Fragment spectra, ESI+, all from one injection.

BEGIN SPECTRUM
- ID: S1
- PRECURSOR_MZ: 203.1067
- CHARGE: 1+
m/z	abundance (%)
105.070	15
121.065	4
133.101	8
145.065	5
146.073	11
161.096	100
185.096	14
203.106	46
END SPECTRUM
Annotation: Ion formula C13H15O2+; adduct and structure open. Estimated probability 1.00. tR 0.0 min.
Peak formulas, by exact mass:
203.106 C13H15O2+ (precursor)
185.096 C13H13O+
161.096 C11H13O+
146.073 C10H10O+•
145.065 C10H9O+
133.101 C10H13+
121.065 C8H9O+
105.070 C8H9+

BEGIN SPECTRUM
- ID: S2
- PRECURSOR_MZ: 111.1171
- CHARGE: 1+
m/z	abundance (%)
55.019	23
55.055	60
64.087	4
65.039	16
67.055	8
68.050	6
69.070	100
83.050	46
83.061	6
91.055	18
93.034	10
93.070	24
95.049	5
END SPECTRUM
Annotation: Ion formula C8H15+; adduct and structure open. Estimated probability 0.97. tR 0.1 min.
Peak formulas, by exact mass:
69.070 C5H9+
67.055 C5H7+
55.055 C4H7+

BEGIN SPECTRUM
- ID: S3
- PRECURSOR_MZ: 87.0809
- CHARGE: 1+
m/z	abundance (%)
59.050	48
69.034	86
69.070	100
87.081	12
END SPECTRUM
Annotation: Likely formula C5H10O ([M+H]+, ion C5H11O+). Class: Organooxygen compounds. Estimated probability 0.94. tR 0.1 min.
Peak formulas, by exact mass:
87.081 C5H11O+ (precursor)
69.070 C5H9+
59.050 C3H7O+
Chance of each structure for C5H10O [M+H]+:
2-methyl-3-buten-2-ol, C=CC(C)(C)O: 0.36
Cyclopentanol, OC1CCCC1: 0.08
2-Pentanone, CCCC(C)=O: 0.03
Isovaleraldehyde, CC(C)CC=O: 0.03
2-methylbutanal, CCC(C)C=O: 0.03
not listed: 0.47

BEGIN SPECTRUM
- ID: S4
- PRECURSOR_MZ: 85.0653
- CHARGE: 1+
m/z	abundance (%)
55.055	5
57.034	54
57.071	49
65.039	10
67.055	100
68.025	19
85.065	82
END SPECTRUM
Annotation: Likely formula C5H8O ([M+H]+, ion C5H9O+). Estimated probability 0.79. tR 0.1 min.
Peak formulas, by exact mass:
85.065 C5H9O+ (precursor)
67.055 C5H7+
57.071 C4H9+
57.034 C3H5O+
55.055 C4H7+
Chance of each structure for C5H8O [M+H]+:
2-Pentenal, CCC=CC=O: 0.17
2-methylbicyclo[1.1.0]butan-1-ol, CC1C2CC12O: 0.08
Ethyl vinyl ketone, C=CC(=O)CC: 0.07
pent-3-en-2-one, CC=CC(C)=O: 0.06
3-Methyl-2-butenal, CC(C)=CC=O: 0.06
not listed: 0.56

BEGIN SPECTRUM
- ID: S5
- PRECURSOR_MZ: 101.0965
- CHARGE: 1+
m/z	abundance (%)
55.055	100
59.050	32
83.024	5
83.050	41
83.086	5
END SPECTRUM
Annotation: Likely formula C6H12O ([M+H]+, ion C6H13O+). Estimated probability 0.99. tR 0.2 min.
Peak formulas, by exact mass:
83.086 C6H11+
59.050 C3H7O+
55.055 C4H7+
Chance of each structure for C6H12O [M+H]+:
3-Hexen-1-ol, CCC=CCCO: 0.27
1-hexen-3-ol, C=CC(O)CCC: 0.07
Methyl isobutyl ketone, CC(=O)CC(C)C: 0.06
3-Methyl-1-penten-3-ol, C=CC(C)(O)CC: 0.05
not listed: 0.55

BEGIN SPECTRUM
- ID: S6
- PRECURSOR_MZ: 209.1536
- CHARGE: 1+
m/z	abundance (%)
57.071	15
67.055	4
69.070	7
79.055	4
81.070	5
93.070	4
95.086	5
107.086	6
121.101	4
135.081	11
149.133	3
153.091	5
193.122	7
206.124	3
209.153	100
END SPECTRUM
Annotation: Ion formula C13H21O2+; adduct and structure open. Estimated probability 1.00. tR 0.2 min.
Peak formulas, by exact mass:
209.153 C13H21O2+ (precursor)
193.122 C12H17O2+
153.091 C9H13O2+
149.133 C11H17+
135.081 C9H11O+
121.101 C9H13+
107.086 C8H11+
95.086 C7H11+
93.070 C7H9+
81.070 C6H9+
79.055 C6H7+
69.070 C5H9+
67.055 C5H7+
57.071 C4H9+

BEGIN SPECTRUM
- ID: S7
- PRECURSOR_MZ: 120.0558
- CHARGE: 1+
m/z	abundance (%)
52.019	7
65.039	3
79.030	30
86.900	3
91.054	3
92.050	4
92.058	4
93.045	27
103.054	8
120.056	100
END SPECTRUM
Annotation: Ion formula C6H6N3+; adduct and structure open. Estimated probability 1.00. tR 0.2 min.
Peak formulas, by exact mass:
120.056 C6H6N3+ (precursor)
93.045 C5H5N2+
79.030 C4H3N2+
65.039 C5H5+
52.019 C3H2N+

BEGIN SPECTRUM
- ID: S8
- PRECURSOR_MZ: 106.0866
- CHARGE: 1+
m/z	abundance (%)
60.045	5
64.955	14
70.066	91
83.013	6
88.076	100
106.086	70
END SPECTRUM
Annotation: Diethanolamine, OCCNCCO; C4H11NO2, [M+H]+. No standard was run. Class: Organonitrogen compounds. Estimated probability 0.91. tR 0.3 min.
Peak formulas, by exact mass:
106.086 C4H12NO2+ (precursor)
88.076 C4H10NO+
70.066 C4H8N+
60.045 C2H6NO+
Chance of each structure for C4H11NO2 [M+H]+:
Diethanolamine, OCCNCCO: 0.91
not listed: 0.09

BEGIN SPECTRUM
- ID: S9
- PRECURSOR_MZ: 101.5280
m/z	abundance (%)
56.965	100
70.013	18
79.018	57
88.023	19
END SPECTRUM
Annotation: Unassigned. tR 0.4 min.

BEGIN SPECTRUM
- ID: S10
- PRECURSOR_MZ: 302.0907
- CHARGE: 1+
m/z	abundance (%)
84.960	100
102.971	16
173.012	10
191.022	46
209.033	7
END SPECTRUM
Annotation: Unassigned. tR 0.7 min.

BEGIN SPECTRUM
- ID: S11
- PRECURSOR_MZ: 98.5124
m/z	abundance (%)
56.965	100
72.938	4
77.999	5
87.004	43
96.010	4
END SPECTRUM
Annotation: No confident match or formula. tR 0.8 min.

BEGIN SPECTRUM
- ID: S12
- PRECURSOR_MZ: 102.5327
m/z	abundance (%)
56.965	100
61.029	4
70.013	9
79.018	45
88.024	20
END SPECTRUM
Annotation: Not annotated. tR 1.1 min.

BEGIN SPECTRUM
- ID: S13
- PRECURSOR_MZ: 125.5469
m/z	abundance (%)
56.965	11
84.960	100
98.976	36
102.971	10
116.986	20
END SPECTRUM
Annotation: Not annotated. tR 1.1 min.

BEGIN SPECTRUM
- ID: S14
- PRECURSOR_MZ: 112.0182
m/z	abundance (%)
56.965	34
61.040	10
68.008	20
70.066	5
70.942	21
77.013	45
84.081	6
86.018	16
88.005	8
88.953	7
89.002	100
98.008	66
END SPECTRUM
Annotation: No annotation. tR 1.5 min.

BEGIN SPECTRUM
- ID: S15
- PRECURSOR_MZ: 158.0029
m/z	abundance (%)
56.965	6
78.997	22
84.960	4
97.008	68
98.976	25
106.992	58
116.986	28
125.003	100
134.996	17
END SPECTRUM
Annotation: Unknown. tR 1.6 min.

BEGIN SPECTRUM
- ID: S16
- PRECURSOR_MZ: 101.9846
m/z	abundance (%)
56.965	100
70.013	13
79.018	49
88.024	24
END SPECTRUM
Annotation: No annotation. tR 1.8 min.

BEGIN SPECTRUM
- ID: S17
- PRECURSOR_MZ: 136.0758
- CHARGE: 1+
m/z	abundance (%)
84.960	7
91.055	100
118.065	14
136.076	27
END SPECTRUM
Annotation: Ion formula C8H10NO+; adduct and structure open. Class: Benzene and substituted derivatives. Estimated probability 1.00. tR 2.0 min.
Peak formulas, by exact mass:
136.076 C8H10NO+ (precursor)
118.065 C8H8N+
91.055 C7H7+

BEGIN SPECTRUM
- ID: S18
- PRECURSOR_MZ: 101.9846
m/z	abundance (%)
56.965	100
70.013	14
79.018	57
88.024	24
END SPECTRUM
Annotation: Unknown. tR 2.3 min.

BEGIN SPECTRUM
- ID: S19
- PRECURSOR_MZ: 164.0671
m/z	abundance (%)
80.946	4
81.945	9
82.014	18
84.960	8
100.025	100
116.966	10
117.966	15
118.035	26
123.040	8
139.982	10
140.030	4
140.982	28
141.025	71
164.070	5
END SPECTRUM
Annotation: No annotation. tR 2.8 min.

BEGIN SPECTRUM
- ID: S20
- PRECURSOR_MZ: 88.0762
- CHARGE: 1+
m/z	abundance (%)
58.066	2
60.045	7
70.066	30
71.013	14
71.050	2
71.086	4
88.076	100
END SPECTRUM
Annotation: Likely formula C4H9NO ([M+H]+, ion C4H10NO+). Estimated probability 0.95. tR 2.8 min.
Peak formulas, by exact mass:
88.076 C4H10NO+ (precursor)
71.050 C4H7O+
70.066 C4H8N+
60.045 C2H6NO+
58.066 C3H8N+
Chance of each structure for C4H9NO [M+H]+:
2-(1-Aziridinyl)ethanol, OCCN1CC1: 0.08
pyrrolidin-3-ol, OC1CCNC1: 0.04
not listed: 0.88

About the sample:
MS platform: Q Exactive Plus
Run details: state: OH; material: backyard soil; extract: methanol/dichloromethane/ethyl acetate/acetonitrile 1:1:1:1; setting: city: Pataskala; method: C18 reverse phase, positive mode, Q Exactive Plus
Title: Universtiy of Oklahoma USA soils 2019
Tags: soil, citizen science
